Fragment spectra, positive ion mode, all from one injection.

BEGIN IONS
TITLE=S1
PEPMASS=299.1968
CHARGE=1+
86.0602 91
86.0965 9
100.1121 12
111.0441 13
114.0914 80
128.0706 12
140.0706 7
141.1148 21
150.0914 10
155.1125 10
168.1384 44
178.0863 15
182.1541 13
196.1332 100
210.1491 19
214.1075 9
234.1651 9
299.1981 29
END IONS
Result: Tentative composition C15H27N2O4+. Observed at 4.8 min.
Assigned peaks: 299.1981 C15H27N2O4+ precursor; 214.1075 C10H16NO4+ loss of C5H11N; 210.1491 C12H20NO2+ loss of C3H7NO2; 196.1332 C11H18NO2+; 182.1541 C11H20NO+; 168.1384 C10H18NO+; 150.0914 C9H12NO+; 140.0706 C7H10NO2+; 128.0706 C6H10NO2+; 114.0914 C6H12NO+; 111.0441 C6H7O2+; 100.1121 C6H14N+; 86.0965 C5H12N+; 86.0602 C4H8NO+

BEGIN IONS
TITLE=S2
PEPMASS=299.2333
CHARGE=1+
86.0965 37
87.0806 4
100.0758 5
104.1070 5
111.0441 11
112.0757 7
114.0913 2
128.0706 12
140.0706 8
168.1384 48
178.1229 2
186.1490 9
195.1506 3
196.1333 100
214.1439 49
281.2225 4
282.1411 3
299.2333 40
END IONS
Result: Ion C16H31N2O3+, likely [M+H]+ of C16H30N2O3; structure open. Observed at 5.1 min.
Assigned peaks: 299.2333 C16H31N2O3+ precursor; 281.2225 C16H29N2O2+ loss of H2O; 214.1439 C11H20NO3+ loss of C5H11N; 196.1333 C11H18NO2+; 186.1490 C10H20NO2+; 168.1384 C10H18NO+; 140.0706 C7H10NO2+; 128.0706 C6H10NO2+; 112.0757 C6H10NO+; 111.0441 C6H7O2+; 104.1070 C5H14NO+; 100.0758 C5H10NO+; 86.0965 C5H12N+

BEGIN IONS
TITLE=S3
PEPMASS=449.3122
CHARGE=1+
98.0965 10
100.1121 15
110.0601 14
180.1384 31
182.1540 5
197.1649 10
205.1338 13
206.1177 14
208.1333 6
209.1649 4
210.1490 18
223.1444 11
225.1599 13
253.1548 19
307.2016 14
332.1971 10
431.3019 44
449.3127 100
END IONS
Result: Composition C24H41N4O4+; not identified further. Observed at 5.4 min.
Assigned peaks: 449.3127 C24H41N4O4+ precursor; 431.3019 C24H39N4O3+ loss of H2O; 332.1971 C18H26N3O3+; 307.2016 C17H27N2O3+; 253.1548 C13H21N2O3+; 225.1599 C12H21N2O2+; 223.1444 C12H19N2O2+; 210.1490 C12H20NO2+; 209.1649 C12H21N2O+; 208.1333 C12H18NO2+; 206.1177 C12H16NO2+; 205.1338 C12H17N2O+; 197.1649 C11H21N2O+; 182.1540 C11H20NO+; 180.1384 C11H18NO+; 110.0601 C6H8NO+; 100.1121 C6H14N+; 98.0965 C6H12N+

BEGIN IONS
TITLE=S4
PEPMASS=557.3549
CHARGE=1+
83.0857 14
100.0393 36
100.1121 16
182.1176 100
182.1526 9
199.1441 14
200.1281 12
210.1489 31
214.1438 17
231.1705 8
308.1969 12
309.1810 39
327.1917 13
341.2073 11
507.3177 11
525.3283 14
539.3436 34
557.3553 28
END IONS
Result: Ion C27H49N4O8+, likely [M+H]+ of C27H48N4O8; structure open. Likely class: Fatty Acyls. Observed at 5.2 min.
Ranked candidates for C27H48N4O8 [M+H]+: 0.10 COC(=O)CCC(=O)NCCCCCCNC(=O)CCCCC(=O)NCCCCCCNC(=O)CCC(=O)O (in silico); 0.90 other
Assigned peaks: 557.3553 C27H49N4O8+ precursor; 539.3436 C27H47N4O7+ loss of H2O; 525.3283 C26H45N4O7+ loss of CH4O; 507.3177 C26H43N4O6+ loss of CH6O2; 341.2073 C17H29N2O5+; 327.1917 C16H27N2O5+; 309.1810 C16H25N2O4+; 308.1969 C16H26N3O3+; 231.1705 C11H23N2O3+; 214.1438 C11H20NO3+; 210.1489 C12H20NO2+; 200.1281 C10H18NO3+; 199.1441 C10H19N2O2+; 182.1176 C10H16NO2+; 100.1121 C6H14N+; 100.0393 C4H6NO2+; 83.0857 C6H11+

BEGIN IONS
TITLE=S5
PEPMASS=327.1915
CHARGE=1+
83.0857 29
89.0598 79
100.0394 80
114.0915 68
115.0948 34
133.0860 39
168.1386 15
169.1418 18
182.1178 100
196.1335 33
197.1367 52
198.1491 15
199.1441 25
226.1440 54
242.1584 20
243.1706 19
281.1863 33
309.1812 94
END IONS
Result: Ion C16H27N2O5+, likely [M+H]+ of C16H26N2O5; structure open. Observed at 4.8 min.
Assigned peaks: 309.1812 C16H25N2O4+ loss of H2O; 281.1863 C15H25N2O3+ loss of CH2O2; 243.1706 C12H23N2O3+ loss of C4H4O2; 226.1440 C12H20NO3+; 199.1441 C10H19N2O2+; 198.1491 C11H20NO2+; 196.1335 C11H18NO2+; 182.1178 C10H16NO2+; 168.1386 C10H18NO+; 133.0860 C6H13O3+; 114.0915 C6H12NO+; 100.0394 C4H6NO2+; 89.0598 C4H9O2+; 83.0857 C6H11+

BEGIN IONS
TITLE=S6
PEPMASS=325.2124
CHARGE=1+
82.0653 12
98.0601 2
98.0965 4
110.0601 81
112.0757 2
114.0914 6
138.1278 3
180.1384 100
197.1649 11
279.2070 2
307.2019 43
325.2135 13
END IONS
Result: Composition C17H29N2O4+; not identified further. Observed at 5.3 min.
Assigned peaks: 325.2135 C17H29N2O4+ precursor; 307.2019 C17H27N2O3+ loss of H2O; 197.1649 C11H21N2O+; 180.1384 C11H18NO+; 114.0914 C6H12NO+; 110.0601 C6H8NO+; 98.0965 C6H12N+; 82.0653 C5H8N+

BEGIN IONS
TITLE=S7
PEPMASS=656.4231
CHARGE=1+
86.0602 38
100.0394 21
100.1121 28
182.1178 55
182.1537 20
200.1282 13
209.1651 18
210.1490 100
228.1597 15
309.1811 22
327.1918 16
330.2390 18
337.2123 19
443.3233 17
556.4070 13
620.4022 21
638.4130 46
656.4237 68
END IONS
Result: Ion C32H58N5O9+, likely [M+H]+ of C32H57N5O9; structure open. Observed at 4.9 min.
Assigned peaks: 656.4237 C32H58N5O9+ precursor; 638.4130 C32H56N5O8+ loss of H2O; 620.4022 C32H54N5O7+ loss of 2 H2O; 556.4070 C28H54N5O6+; 443.3233 C22H43N4O5+; 337.2123 C18H29N2O4+; 330.2390 C16H32N3O4+; 327.1918 C16H27N2O5+; 309.1811 C16H25N2O4+; 228.1597 C12H22NO3+; 210.1490 C12H20NO2+; 209.1651 C12H21N2O+; 200.1282 C10H18NO3+; 182.1537 C11H20NO+; 182.1178 C10H16NO2+; 100.1121 C6H14N+; 100.0394 C4H6NO2+; 86.0602 C4H8NO+

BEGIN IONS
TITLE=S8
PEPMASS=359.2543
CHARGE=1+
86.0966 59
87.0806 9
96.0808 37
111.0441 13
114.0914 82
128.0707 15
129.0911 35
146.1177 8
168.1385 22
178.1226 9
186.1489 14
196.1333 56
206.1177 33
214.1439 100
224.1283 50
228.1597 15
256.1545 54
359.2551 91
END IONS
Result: Ion C18H35N2O5+, likely [M+H]+ of C18H34N2O5; structure open. Likely class: Fatty Acyls. Observed at 5.0 min.
Assigned peaks: 359.2551 C18H35N2O5+ precursor; 256.1545 C13H22NO4+; 228.1597 C12H22NO3+; 214.1439 C11H20NO3+; 196.1333 C11H18NO2+; 186.1489 C10H20NO2+; 178.1226 C11H16NO+; 168.1385 C10H18NO+; 146.1177 C7H16NO2+; 129.0911 C7H13O2+; 128.0707 C6H10NO2+; 114.0914 C6H12NO+; 111.0441 C6H7O2+; 96.0808 C6H10N+; 87.0806 C5H11O+; 86.0966 C5H12N+

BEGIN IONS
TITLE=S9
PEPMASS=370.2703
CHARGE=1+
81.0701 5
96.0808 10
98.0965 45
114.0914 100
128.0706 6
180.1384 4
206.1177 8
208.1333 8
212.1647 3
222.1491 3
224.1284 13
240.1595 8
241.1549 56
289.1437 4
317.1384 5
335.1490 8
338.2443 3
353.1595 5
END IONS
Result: Ion C19H36N3O4+, likely [M+H]+ of C19H35N3O4; structure open. Observed at 4.9 min.
Assigned peaks: 241.1549 C12H21N2O3+; 240.1595 C13H22NO3+; 224.1284 C12H18NO3+; 208.1333 C12H18NO2+; 180.1384 C11H18NO+; 128.0706 C6H10NO2+; 114.0914 C6H12NO+; 98.0965 C6H12N+; 96.0808 C6H10N+; 81.0701 C6H9+

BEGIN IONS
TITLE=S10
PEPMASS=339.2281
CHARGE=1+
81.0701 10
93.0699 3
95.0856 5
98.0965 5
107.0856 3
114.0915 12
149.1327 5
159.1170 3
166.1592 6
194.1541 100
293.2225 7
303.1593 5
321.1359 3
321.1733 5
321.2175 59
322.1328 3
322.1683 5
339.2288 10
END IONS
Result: Ion C18H31N2O4+, likely [M+H]+ of C18H30N2O4; structure open. Observed at 5.1 min.
Assigned peaks: 339.2288 C18H31N2O4+ precursor; 321.2175 C18H29N2O3+ loss of H2O; 293.2225 C17H29N2O2+ loss of CH2O2; 194.1541 C12H20NO+; 166.1592 C11H20N+; 149.1327 C11H17+; 114.0915 C6H12NO+; 98.0965 C6H12N+; 95.0856 C7H11+; 81.0701 C6H9+

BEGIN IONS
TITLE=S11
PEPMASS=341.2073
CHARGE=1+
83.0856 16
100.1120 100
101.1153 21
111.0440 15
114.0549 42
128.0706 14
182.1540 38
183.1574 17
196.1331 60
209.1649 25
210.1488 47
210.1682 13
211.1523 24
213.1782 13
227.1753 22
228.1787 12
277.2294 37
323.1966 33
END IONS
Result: Tentative composition C17H29N2O5+. Observed at 5.4 min.
Assigned peaks: 323.1966 C17H27N2O4+ loss of H2O; 227.1753 C12H23N2O2+; 210.1488 C12H20NO2+; 209.1649 C12H21N2O+; 196.1331 C11H18NO2+; 182.1540 C11H20NO+; 128.0706 C6H10NO2+; 114.0549 C5H8NO2+; 111.0440 C6H7O2+; 100.1120 C6H14N+; 83.0856 C6H11+

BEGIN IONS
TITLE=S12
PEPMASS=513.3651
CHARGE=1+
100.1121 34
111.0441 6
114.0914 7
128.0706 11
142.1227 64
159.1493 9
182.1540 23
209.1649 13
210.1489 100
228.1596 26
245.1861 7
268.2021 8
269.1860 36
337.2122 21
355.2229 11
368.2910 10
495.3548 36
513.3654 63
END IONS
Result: Ion C26H49N4O6+, likely [M+H]+ of C26H48N4O6; structure open. Likely class: Fatty Acyls. Observed at 5.0 min.
Assigned peaks: 513.3654 C26H49N4O6+ precursor; 495.3548 C26H47N4O5+ loss of H2O; 368.2910 C20H38N3O3+; 355.2229 C18H31N2O5+; 337.2122 C18H29N2O4+; 269.1860 C14H25N2O3+; 268.2021 C14H26N3O2+; 245.1861 C12H25N2O3+; 228.1596 C12H22NO3+; 210.1489 C12H20NO2+; 209.1649 C12H21N2O+; 182.1540 C11H20NO+; 159.1493 C8H19N2O+; 142.1227 C8H16NO+; 128.0706 C6H10NO2+; 114.0914 C6H12NO+; 111.0441 C6H7O2+; 100.1121 C6H14N+

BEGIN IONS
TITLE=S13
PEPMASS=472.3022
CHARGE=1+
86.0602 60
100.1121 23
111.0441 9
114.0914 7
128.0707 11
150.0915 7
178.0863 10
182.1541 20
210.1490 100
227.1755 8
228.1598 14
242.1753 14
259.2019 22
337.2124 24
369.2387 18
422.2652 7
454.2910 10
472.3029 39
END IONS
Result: Ion C23H42N3O7+, likely [M+H]+ of C23H41N3O7; structure open. Likely class: Carboxylic acids and derivatives. Observed at 5.2 min.
Assigned peaks: 472.3029 C23H42N3O7+ precursor; 454.2910 C23H40N3O6+ loss of H2O; 422.2652 C22H36N3O5+ loss of CH6O2; 369.2387 C19H33N2O5+; 337.2124 C18H29N2O4+; 259.2019 C13H27N2O3+; 242.1753 C13H24NO3+; 228.1598 C12H22NO3+; 227.1755 C12H23N2O2+; 210.1490 C12H20NO2+; 182.1541 C11H20NO+; 178.0863 C10H12NO2+; 150.0915 C9H12NO+; 128.0707 C6H10NO2+; 114.0914 C6H12NO+; 111.0441 C6H7O2+; 100.1121 C6H14N+; 86.0602 C4H8NO+

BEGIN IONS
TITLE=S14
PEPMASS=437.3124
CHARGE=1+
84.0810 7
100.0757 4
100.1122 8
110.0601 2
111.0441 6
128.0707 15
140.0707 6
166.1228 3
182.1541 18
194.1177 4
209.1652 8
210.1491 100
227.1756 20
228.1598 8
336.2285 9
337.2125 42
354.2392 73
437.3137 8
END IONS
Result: Composition C23H41N4O4+; not identified further. Observed at 4.8 min.
Assigned peaks: 437.3137 C23H41N4O4+ precursor; 354.2392 C18H32N3O4+ loss of C5H9N; 337.2125 C18H29N2O4+; 336.2285 C18H30N3O3+; 228.1598 C12H22NO3+; 227.1756 C12H23N2O2+; 210.1491 C12H20NO2+; 209.1652 C12H21N2O+; 182.1541 C11H20NO+; 140.0707 C7H10NO2+; 128.0707 C6H10NO2+; 111.0441 C6H7O2+; 100.1122 C6H14N+; 84.0810 C5H10N+

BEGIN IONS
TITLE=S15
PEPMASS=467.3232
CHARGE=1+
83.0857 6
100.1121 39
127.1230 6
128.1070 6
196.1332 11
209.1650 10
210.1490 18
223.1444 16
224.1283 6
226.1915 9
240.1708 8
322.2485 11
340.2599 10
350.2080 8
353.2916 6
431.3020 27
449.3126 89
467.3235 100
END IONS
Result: Ion C24H43N4O5+, likely [M+H]+ of C24H42N4O5; structure open. Observed at 5.0 min.
Assigned peaks: 467.3235 C24H43N4O5+ precursor; 449.3126 C24H41N4O4+ loss of H2O; 431.3020 C24H39N4O3+ loss of 2 H2O; 353.2916 C19H37N4O2+; 350.2080 C18H28N3O4+; 340.2599 C18H34N3O3+; 322.2485 C18H32N3O2+; 240.1708 C12H22N3O2+; 226.1915 C12H24N3O+; 224.1283 C12H18NO3+; 223.1444 C12H19N2O2+; 210.1490 C12H20NO2+; 209.1650 C12H21N2O+; 196.1332 C11H18NO2+; 128.1070 C7H14NO+; 127.1230 C7H15N2+; 100.1121 C6H14N+; 83.0857 C6H11+

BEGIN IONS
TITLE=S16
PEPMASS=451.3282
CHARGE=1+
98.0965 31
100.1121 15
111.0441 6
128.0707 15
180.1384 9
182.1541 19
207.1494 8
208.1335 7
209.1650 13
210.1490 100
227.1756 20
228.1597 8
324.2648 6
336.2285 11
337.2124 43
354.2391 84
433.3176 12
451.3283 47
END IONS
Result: Composition C24H43N4O4+; not identified further. Likely class: Lactams. Observed at 4.7 min.
Assigned peaks: 451.3283 C24H43N4O4+ precursor; 433.3176 C24H41N4O3+ loss of H2O; 354.2391 C18H32N3O4+ loss of C6H11N; 337.2124 C18H29N2O4+; 336.2285 C18H30N3O3+; 324.2648 C18H34N3O2+; 228.1597 C12H22NO3+; 227.1756 C12H23N2O2+; 210.1490 C12H20NO2+; 209.1650 C12H21N2O+; 208.1335 C12H18NO2+; 207.1494 C12H19N2O+; 182.1541 C11H20NO+; 180.1384 C11H18NO+; 128.0707 C6H10NO2+; 111.0441 C6H7O2+; 100.1121 C6H14N+; 98.0965 C6H12N+

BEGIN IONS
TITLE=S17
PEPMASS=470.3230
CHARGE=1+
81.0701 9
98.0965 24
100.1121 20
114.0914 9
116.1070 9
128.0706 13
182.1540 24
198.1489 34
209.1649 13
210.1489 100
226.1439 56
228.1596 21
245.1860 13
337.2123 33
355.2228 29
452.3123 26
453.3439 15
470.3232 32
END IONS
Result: Ion C24H44N3O6+, likely [M+H]+ of C24H43N3O6; structure open. Observed at 5.1 min.
Assigned peaks: 470.3232 C24H44N3O6+ precursor; 452.3123 C24H42N3O5+ loss of H2O; 355.2228 C18H31N2O5+; 337.2123 C18H29N2O4+; 245.1860 C12H25N2O3+; 228.1596 C12H22NO3+; 226.1439 C12H20NO3+; 210.1489 C12H20NO2+; 209.1649 C12H21N2O+; 198.1489 C11H20NO2+; 182.1540 C11H20NO+; 128.0706 C6H10NO2+; 116.1070 C6H14NO+; 114.0914 C6H12NO+; 100.1121 C6H14N+; 98.0965 C6H12N+; 81.0701 C6H9+

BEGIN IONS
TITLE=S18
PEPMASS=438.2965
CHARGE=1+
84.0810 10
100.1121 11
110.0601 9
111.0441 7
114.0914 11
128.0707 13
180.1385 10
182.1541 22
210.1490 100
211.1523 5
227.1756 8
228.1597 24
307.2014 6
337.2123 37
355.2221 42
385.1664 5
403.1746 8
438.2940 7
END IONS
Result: Composition C23H40N3O5+; not identified further. Observed at 5.2 min.
Assigned peaks: 438.2940 C23H40N3O5+ precursor; 355.2221 C18H31N2O5+ loss of C5H9N; 337.2123 C18H29N2O4+; 307.2014 C17H27N2O3+; 228.1597 C12H22NO3+; 227.1756 C12H23N2O2+; 210.1490 C12H20NO2+; 182.1541 C11H20NO+; 180.1385 C11H18NO+; 128.0707 C6H10NO2+; 114.0914 C6H12NO+; 111.0441 C6H7O2+; 110.0601 C6H8NO+; 100.1121 C6H14N+; 84.0810 C5H10N+

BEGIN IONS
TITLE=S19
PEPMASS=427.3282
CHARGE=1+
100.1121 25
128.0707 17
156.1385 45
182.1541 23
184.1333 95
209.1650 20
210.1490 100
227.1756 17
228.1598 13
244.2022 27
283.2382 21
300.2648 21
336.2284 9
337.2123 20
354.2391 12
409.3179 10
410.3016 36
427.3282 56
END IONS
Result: Ion C22H43N4O4+, likely [M+H]+ of C22H42N4O4; structure open. Observed at 5.2 min.
Assigned peaks: 427.3282 C22H43N4O4+ precursor; 410.3016 C22H40N3O4+ loss of NH3; 409.3179 C22H41N4O3+ loss of H2O; 354.2391 C18H32N3O4+ loss of C4H11N; 300.2648 C16H34N3O2+; 283.2382 C16H31N2O2+; 244.2022 C12H26N3O2+; 228.1598 C12H22NO3+; 227.1756 C12H23N2O2+; 210.1490 C12H20NO2+; 209.1650 C12H21N2O+; 184.1333 C10H18NO2+; 182.1541 C11H20NO+; 156.1385 C9H18NO+; 128.0707 C6H10NO2+; 100.1121 C6H14N+

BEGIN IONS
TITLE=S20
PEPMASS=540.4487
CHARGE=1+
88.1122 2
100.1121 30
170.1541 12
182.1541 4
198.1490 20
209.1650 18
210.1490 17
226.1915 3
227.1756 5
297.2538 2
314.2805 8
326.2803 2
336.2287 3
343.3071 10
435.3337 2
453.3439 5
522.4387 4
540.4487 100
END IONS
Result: Ion C29H58N5O4+, likely [M+H]+ of C29H57N5O4; structure open. Observed at 5.4 min.
Assigned peaks: 540.4487 C29H58N5O4+ precursor; 522.4387 C29H56N5O3+ loss of H2O; 453.3439 C24H45N4O4+ loss of C5H13N; 343.3071 C18H39N4O2+; 326.2803 C18H36N3O2+; 314.2805 C17H36N3O2+; 297.2538 C17H33N2O2+; 227.1756 C12H23N2O2+; 226.1915 C12H24N3O+; 210.1490 C12H20NO2+; 209.1650 C12H21N2O+; 198.1490 C11H20NO2+; 182.1541 C11H20NO+; 170.1541 C10H20NO+; 100.1121 C6H14N+; 88.1122 C5H14N+

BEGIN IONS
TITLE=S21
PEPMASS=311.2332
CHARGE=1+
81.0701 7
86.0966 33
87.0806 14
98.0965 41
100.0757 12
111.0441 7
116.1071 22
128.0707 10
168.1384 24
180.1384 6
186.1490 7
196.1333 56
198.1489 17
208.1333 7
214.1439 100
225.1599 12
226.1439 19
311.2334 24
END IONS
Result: Tentative composition C17H31N2O3+. Observed at 5.1 min.
Assigned peaks: 311.2334 C17H31N2O3+ precursor; 226.1439 C12H20NO3+ loss of C5H11N; 225.1599 C12H21N2O2+ loss of C5H10O; 214.1439 C11H20NO3+ loss of C6H11N; 208.1333 C12H18NO2+; 198.1489 C11H20NO2+; 196.1333 C11H18NO2+; 186.1490 C10H20NO2+; 180.1384 C11H18NO+; 168.1384 C10H18NO+; 128.0707 C6H10NO2+; 116.1071 C6H14NO+; 111.0441 C6H7O2+; 100.0757 C5H10NO+; 98.0965 C6H12N+; 87.0806 C5H11O+; 86.0966 C5H12N+; 81.0701 C6H9+

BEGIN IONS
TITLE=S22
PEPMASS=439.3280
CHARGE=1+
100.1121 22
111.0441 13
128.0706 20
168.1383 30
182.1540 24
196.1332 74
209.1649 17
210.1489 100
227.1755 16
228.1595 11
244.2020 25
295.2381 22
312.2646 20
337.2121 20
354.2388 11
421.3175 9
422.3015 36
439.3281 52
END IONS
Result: Ion C23H43N4O4+, likely [M+H]+ of C23H42N4O4; structure open. Observed at 5.4 min.
Assigned peaks: 439.3281 C23H43N4O4+ precursor; 422.3015 C23H40N3O4+ loss of NH3; 421.3175 C23H41N4O3+ loss of H2O; 354.2388 C18H32N3O4+ loss of C5H11N; 337.2121 C18H29N2O4+; 312.2646 C17H34N3O2+; 295.2381 C17H31N2O2+; 244.2020 C12H26N3O2+; 228.1595 C12H22NO3+; 227.1755 C12H23N2O2+; 210.1489 C12H20NO2+; 209.1649 C12H21N2O+; 196.1332 C11H18NO2+; 182.1540 C11H20NO+; 168.1383 C10H18NO+; 128.0706 C6H10NO2+; 111.0441 C6H7O2+; 100.1121 C6H14N+

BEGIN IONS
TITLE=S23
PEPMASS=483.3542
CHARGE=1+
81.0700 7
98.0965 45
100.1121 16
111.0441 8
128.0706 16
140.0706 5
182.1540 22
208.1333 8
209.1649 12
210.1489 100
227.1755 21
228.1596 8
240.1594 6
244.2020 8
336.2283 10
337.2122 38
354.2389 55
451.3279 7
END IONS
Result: Ion C25H47N4O5+, likely [M+H]+ of C25H46N4O5; structure open. Observed at 5.4 min.
Assigned peaks: 451.3279 C24H43N4O4+ loss of CH4O; 354.2389 C18H32N3O4+; 337.2122 C18H29N2O4+; 336.2283 C18H30N3O3+; 244.2020 C12H26N3O2+; 240.1594 C13H22NO3+; 228.1596 C12H22NO3+; 227.1755 C12H23N2O2+; 210.1489 C12H20NO2+; 209.1649 C12H21N2O+; 208.1333 C12H18NO2+; 182.1540 C11H20NO+; 140.0706 C7H10NO2+; 128.0706 C6H10NO2+; 111.0441 C6H7O2+; 100.1121 C6H14N+; 98.0965 C6H12N+; 81.0700 C6H9+

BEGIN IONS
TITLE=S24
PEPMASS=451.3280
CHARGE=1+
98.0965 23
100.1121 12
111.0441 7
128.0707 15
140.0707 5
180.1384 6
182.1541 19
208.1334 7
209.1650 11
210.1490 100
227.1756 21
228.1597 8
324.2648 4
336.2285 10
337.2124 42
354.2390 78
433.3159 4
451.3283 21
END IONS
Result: Composition C24H43N4O4+; not identified further. Likely class: Lactams. Observed at 5.4 min.
Assigned peaks: 451.3283 C24H43N4O4+ precursor; 354.2390 C18H32N3O4+ loss of C6H11N; 337.2124 C18H29N2O4+; 336.2285 C18H30N3O3+; 324.2648 C18H34N3O2+; 228.1597 C12H22NO3+; 227.1756 C12H23N2O2+; 210.1490 C12H20NO2+; 209.1650 C12H21N2O+; 208.1334 C12H18NO2+; 182.1541 C11H20NO+; 180.1384 C11H18NO+; 140.0707 C7H10NO2+; 128.0707 C6H10NO2+; 111.0441 C6H7O2+; 100.1121 C6H14N+; 98.0965 C6H12N+

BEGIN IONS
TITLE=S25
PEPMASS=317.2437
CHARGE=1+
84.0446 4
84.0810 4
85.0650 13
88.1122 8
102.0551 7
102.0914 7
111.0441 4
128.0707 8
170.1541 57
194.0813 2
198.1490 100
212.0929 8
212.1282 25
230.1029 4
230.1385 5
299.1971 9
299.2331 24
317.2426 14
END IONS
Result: Ion C16H33N2O4+, likely [M+H]+ of C16H32N2O4; structure open. Likely class: Carboxylic acids and derivatives. Observed at 4.9 min.
Assigned peaks: 317.2426 C16H33N2O4+ precursor; 299.2331 C16H31N2O3+ loss of H2O; 230.1385 C11H20NO4+ loss of C5H13N; 198.1490 C11H20NO2+; 170.1541 C10H20NO+; 128.0707 C6H10NO2+; 111.0441 C6H7O2+; 102.0914 C5H12NO+; 102.0551 C4H8NO2+; 88.1122 C5H14N+; 85.0650 C5H9O+

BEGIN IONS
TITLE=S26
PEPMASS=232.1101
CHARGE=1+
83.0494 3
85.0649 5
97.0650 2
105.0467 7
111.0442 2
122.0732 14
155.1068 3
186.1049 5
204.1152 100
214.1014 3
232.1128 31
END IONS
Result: Composition C11H19ClNO2+; not identified further. Observed at 4.9 min.
Assigned peaks: 232.1128 C11H19ClNO2+ precursor; 204.1152 C10H19ClNO+ loss of CO; 186.1049 C10H17ClN+ loss of CH2O2; 122.0732 C5H13ClN+; 105.0467 C5H10Cl+; 85.0649 C5H9O+

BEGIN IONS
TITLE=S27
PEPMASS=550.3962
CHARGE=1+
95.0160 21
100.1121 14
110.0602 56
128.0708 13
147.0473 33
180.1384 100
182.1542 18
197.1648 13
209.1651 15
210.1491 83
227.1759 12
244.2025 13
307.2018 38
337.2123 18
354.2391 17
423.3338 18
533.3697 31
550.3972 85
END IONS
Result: Composition C29H52N5O5+; not identified further. Observed at 4.8 min.
Assigned peaks: 550.3972 C29H52N5O5+ precursor; 533.3697 C29H49N4O5+ loss of NH3; 423.3338 C23H43N4O3+; 354.2391 C18H32N3O4+; 337.2123 C18H29N2O4+; 307.2018 C17H27N2O3+; 244.2025 C12H26N3O2+; 227.1759 C12H23N2O2+; 210.1491 C12H20NO2+; 209.1651 C12H21N2O+; 197.1648 C11H21N2O+; 182.1542 C11H20NO+; 180.1384 C11H18NO+; 128.0708 C6H10NO2+; 110.0602 C6H8NO+; 100.1121 C6H14N+

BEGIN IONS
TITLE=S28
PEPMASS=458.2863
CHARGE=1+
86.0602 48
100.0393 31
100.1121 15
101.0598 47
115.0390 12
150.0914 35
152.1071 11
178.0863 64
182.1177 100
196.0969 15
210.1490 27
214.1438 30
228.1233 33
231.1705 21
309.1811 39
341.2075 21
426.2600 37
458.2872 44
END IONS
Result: Ion C22H40N3O7+, likely [M+H]+ of C22H39N3O7; structure open. Observed at 5.2 min.
Assigned peaks: 458.2872 C22H40N3O7+ precursor; 426.2600 C21H36N3O6+ loss of CH4O; 341.2075 C17H29N2O5+; 309.1811 C16H25N2O4+; 231.1705 C11H23N2O3+; 228.1233 C11H18NO4+; 214.1438 C11H20NO3+; 210.1490 C12H20NO2+; 196.0969 C10H14NO3+; 182.1177 C10H16NO2+; 178.0863 C10H12NO2+; 152.1071 C9H14NO+; 150.0914 C9H12NO+; 115.0390 C5H7O3+; 101.0598 C5H9O2+; 100.1121 C6H14N+; 100.0393 C4H6NO2+; 86.0602 C4H8NO+

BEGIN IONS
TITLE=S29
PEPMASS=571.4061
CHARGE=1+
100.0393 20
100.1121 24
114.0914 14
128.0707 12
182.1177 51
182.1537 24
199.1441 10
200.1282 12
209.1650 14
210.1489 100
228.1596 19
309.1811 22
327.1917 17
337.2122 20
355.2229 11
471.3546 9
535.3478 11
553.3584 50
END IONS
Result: Ion C29H55N4O7+, likely [M+H]+ of C29H54N4O7; structure open. Observed at 5.0 min.
Assigned peaks: 471.3546 C24H47N4O5+; 355.2229 C18H31N2O5+; 337.2122 C18H29N2O4+; 327.1917 C16H27N2O5+; 309.1811 C16H25N2O4+; 228.1596 C12H22NO3+; 210.1489 C12H20NO2+; 209.1650 C12H21N2O+; 200.1282 C10H18NO3+; 199.1441 C10H19N2O2+; 182.1537 C11H20NO+; 182.1177 C10H16NO2+; 128.0707 C6H10NO2+; 114.0914 C6H12NO+; 100.1121 C6H14N+; 100.0393 C4H6NO2+

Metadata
Source given for the study: environmental samples
Mass spectrometer: Q Exactive
Study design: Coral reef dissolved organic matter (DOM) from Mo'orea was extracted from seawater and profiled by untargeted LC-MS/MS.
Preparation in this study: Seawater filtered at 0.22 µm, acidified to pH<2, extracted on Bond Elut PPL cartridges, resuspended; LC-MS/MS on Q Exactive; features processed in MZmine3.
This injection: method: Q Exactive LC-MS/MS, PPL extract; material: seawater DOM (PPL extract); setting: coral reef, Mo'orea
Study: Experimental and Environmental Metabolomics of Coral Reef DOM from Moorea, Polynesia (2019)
